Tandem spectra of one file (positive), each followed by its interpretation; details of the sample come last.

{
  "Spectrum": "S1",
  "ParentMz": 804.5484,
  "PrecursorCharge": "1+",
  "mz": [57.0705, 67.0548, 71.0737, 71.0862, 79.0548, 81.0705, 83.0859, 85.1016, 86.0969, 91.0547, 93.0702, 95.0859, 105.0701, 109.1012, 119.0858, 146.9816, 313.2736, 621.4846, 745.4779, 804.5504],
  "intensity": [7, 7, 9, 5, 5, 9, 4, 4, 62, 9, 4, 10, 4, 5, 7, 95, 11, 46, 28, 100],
  "ann": ["C4H9+", "C5H7+", "", "C5H11+", "C6H7+", "C6H9+", "C6H11+", "C6H13+", "C5H12N+", "C7H7+", "C7H9+", "C7H11+", "C8H9+", "C8H13+", "C9H11+", "C2H5NaO4P+", "C19H37O3+", "", "C41H71NaO8P+", "C44H80NNaO8P+ precursor"]
}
Composition C44H80NNaO8P+; not identified further. Likely class: Glycerophospholipids. (p = 1.00). Retention 10.4 min.

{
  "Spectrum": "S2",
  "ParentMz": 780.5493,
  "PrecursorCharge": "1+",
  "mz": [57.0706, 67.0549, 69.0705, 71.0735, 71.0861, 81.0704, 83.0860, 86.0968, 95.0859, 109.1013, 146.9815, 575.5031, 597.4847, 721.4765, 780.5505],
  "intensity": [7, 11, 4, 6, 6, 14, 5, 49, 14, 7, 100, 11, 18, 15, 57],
  "ann": ["C4H9+", "C5H7+", "C5H9+", "", "C5H11+", "C6H9+", "C6H11+", "C5H12N+", "C7H11+", "C8H13+", "C2H5NaO4P+", "", "", "C39H71NaO8P+", "C42H80NNaO8P+ precursor"]
}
Composition C42H80NNaO8P+; not identified further. Likely class: Glycerophospholipids. (p = 0.96). Retention 10.6 min.

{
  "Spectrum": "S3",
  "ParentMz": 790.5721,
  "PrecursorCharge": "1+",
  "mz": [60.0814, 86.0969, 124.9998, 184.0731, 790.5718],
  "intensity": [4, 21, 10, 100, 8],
  "ann": ["C3H10N+", "C5H12N+", "C2H6O4P+", "C5H15NO4P+", "C46H81NO7P+ precursor"]
}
[M+H]+ of PC O-38:7, C46H80NO7P (rule-based lipid annotation). Retention 10.6 min.

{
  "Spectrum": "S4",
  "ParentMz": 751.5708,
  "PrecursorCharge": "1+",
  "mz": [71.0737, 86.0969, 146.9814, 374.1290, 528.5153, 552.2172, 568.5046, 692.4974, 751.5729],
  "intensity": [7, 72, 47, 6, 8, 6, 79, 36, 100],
  "ann": ["", "C5H12N+", "", "", "", "", "", "C38H72NNaO6P+", "C41H81N2NaO6P+ precursor"]
}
Ion C41H81N2NaO6P+, likely [M+Na]+ of C41H81N2O6P; structure open. (p = 0.97). Retention 10.6 min.

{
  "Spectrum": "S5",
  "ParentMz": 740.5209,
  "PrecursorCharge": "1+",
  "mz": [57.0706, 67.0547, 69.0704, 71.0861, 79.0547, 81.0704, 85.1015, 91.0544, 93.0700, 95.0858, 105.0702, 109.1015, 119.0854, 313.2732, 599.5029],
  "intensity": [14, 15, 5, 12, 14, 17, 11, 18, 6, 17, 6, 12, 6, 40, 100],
  "ann": ["C4H9+", "C5H7+", "C5H9+", "C5H11+", "C6H7+", "C6H9+", "C6H13+", "C7H7+", "C7H9+", "C7H11+", "C8H9+", "C8H13+", "C9H11+", "C19H37O3+", "C39H67O4+"]
}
Fragments are those of a phosphatidylethanolamine. Mass fits PE 36:4, C41H74NO8P, as [M+H]+. Retention 10.8 min.

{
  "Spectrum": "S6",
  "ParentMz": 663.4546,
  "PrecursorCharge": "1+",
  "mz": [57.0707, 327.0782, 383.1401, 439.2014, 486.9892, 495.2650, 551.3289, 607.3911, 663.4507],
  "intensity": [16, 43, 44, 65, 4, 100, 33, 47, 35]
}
No annotation. Retention 10.9 min.

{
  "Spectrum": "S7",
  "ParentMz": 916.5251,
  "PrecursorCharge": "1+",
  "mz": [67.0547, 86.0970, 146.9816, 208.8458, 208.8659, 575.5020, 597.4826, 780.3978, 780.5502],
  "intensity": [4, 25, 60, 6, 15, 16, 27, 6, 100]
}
Unknown. Retention 11.0 min.

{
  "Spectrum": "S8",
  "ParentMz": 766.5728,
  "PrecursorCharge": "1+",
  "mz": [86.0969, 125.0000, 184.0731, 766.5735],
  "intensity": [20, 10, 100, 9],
  "ann": ["C5H12N+", "C2H6O4P+", "C5H15NO4P+", "C44H81NO7P+ precursor"]
}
[M+H]+ of PC O-36:5, C44H80NO7P (rule-based lipid annotation). Retention 11.0 min.

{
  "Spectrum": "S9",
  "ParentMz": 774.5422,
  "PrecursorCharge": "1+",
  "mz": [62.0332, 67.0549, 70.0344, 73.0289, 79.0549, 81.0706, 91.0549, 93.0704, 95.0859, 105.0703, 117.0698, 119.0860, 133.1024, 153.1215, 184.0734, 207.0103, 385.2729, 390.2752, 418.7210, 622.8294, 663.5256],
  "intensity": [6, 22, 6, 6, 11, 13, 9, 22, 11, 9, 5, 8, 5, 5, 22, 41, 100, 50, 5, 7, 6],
  "ann": ["", "C5H7+", "", "C3H5O2+", "C6H7+", "C6H9+", "C7H7+", "C7H9+", "C7H11+", "C8H9+", "C9H9+", "C9H11+", "C10H13+", "", "C5H15NO4P+", "", "", "", "", "", ""]
}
Composition C45H77NO7P+; not identified further. Likely class: Glycerophospholipids. (p = 1.00). Retention 11.0 min.

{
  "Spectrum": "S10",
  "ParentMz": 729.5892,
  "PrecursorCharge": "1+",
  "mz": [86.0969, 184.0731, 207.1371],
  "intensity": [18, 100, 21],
  "ann": ["C5H12N+", "C5H15NO4P+", ""]
}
Lipid: SM 36:2;O2 (C41H81N2O6P, [M+H]+). Retention 11.0 min.

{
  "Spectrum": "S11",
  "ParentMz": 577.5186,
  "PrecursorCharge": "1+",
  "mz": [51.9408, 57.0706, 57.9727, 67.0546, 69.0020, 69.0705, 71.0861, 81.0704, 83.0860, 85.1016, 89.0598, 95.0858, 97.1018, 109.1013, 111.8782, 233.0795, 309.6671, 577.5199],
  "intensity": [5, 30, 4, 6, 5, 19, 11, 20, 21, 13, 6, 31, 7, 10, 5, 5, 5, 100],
  "ann": ["", "C4H9+", "", "C5H7+", "", "C5H9+", "C5H11+", "C6H9+", "C6H11+", "C6H13+", "", "C7H11+", "C7H13+", "C8H13+", "", "", "", "C37H69O4+ precursor"]
}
Composition C37H69O4+; not identified further. Likely class: Glycerolipids. (p = 1.00). Retention 11.1 min.

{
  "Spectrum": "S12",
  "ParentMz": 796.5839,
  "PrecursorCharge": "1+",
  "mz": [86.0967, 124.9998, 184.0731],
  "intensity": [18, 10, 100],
  "ann": ["C5H12N+", "C2H6O4P+", "C5H15NO4P+"]
}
Composition C45H83NO8P+; not identified further. (p = 0.94). Retention 11.2 min.

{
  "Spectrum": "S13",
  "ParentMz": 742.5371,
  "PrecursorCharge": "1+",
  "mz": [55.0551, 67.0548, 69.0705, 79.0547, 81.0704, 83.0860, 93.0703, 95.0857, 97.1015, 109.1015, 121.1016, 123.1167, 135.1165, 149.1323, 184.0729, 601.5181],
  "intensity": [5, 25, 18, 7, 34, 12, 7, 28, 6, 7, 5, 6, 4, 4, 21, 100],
  "ann": ["C4H7+", "C5H7+", "C5H9+", "C6H7+", "C6H9+", "C6H11+", "C7H9+", "C7H11+", "C7H13+", "C8H13+", "C9H13+", "C9H15+", "C10H15+", "C11H17+", "C5H15NO4P+", "C39H69O4+"]
}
Composition C41H77NO8P+; not identified further. Likely class: Glycerophospholipids. (p = 1.00). Retention 11.2 min.

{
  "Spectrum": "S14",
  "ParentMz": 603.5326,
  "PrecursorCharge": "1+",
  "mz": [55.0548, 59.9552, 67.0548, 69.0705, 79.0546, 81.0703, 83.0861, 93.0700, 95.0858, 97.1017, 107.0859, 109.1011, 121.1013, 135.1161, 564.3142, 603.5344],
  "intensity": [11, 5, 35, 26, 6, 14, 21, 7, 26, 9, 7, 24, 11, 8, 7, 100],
  "ann": ["C4H7+", "", "C5H7+", "C5H9+", "C6H7+", "C6H9+", "C6H11+", "C7H9+", "C7H11+", "C7H13+", "C8H11+", "C8H13+", "C9H13+", "", "", "C39H71O4+ precursor"]
}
Ion C39H71O4+, likely [M+H-H2O]+ of C39H72O5; structure open. Likely class: Glycerolipids. (p = 0.93). Retention 11.2 min.

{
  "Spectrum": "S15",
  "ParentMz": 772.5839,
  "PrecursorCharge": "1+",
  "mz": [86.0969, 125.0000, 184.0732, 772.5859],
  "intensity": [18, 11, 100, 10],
  "ann": ["C5H12N+", "C2H6O4P+", "C5H15NO4P+", "C43H83NO8P+ precursor"]
}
Composition C43H83NO8P+; not identified further. (p = 0.99). Retention 11.2 min.

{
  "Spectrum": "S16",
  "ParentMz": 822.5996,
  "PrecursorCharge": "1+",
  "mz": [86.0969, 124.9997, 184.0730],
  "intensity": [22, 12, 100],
  "ann": ["C5H12N+", "C2H6O4P+", "C5H15NO4P+"]
}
Composition C47H85NO8P+; not identified further. Likely class: Glycerophospholipids. (p = 0.99). Retention 11.3 min.

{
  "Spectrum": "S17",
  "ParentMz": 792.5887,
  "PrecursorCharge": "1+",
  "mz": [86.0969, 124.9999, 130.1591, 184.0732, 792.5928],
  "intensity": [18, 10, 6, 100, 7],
  "ann": ["C5H12N+", "C2H6O4P+", "C8H20N+", "C5H15NO4P+", "C46H83NO7P+ precursor"]
}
Level 3: PC O-38:6 | C46H82NO7P | [M+H]+. Retention 11.4 min.

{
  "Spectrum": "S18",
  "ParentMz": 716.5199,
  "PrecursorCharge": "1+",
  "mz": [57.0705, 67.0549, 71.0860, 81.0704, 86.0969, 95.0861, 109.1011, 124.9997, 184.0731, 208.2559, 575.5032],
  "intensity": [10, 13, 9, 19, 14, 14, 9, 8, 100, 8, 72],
  "ann": ["C4H9+", "C5H7+", "C5H11+", "C6H9+", "C5H12N+", "C7H11+", "C8H13+", "C2H6O4P+", "C5H15NO4P+", "", "C37H67O4+"]
}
Composition C39H75NO8P+; not identified further. Likely class: Glycerophospholipids. (p = 0.99). Retention 11.4 min.

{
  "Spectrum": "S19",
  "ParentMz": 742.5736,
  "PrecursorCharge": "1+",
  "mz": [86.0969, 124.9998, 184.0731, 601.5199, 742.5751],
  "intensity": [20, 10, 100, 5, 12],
  "ann": ["C5H12N+", "C2H6O4P+", "C5H15NO4P+", "C39H69O4+", "C42H81NO7P+ precursor"]
}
ether phosphatidylcholine; PC O-34:3; C42H80NO7P; [M+H]+. Retention 11.5 min.

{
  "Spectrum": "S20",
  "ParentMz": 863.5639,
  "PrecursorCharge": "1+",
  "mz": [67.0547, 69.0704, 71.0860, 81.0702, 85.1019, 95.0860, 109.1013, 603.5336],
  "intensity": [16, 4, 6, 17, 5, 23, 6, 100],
  "ann": ["C5H7+", "C5H9+", "C5H11+", "C6H9+", "C6H13+", "C7H11+", "C8H13+", "C39H71O4+"]
}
Ion C45H84O13P+, likely [M+H]+ of C45H83O13P; structure open. Likely class: Glycerophospholipids. (p = 0.92). Retention 11.5 min.

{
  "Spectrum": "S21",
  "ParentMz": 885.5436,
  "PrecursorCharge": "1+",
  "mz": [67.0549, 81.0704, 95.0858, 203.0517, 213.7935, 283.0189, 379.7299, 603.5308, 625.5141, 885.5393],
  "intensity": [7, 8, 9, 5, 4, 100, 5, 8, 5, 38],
  "ann": ["C5H7+", "C6H9+", "C7H11+", "", "", "C6H13NaO9P+", "", "", "", "C45H83NaO13P+ precursor"]
}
Ion C45H83NaO13P+, likely [M+Na]+ of C45H83O13P; structure open. (p = 0.96). Retention 11.5 min.

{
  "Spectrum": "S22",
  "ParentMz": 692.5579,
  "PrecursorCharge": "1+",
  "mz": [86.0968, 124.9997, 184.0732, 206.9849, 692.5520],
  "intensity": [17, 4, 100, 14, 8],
  "ann": ["C5H12N+", "C2H6O4P+", "C5H15NO4P+", "", ""]
}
ether phosphatidylcholine; PC O-30:0; C38H78NO7P; [M+H]+. Only the total of carbons and double bonds is known. Retention 11.6 min.

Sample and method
Organism: Homo sapiens
MS platform: Q-Exactive HF
Time: before training
Treatment: before mindfulness training (control)
Study: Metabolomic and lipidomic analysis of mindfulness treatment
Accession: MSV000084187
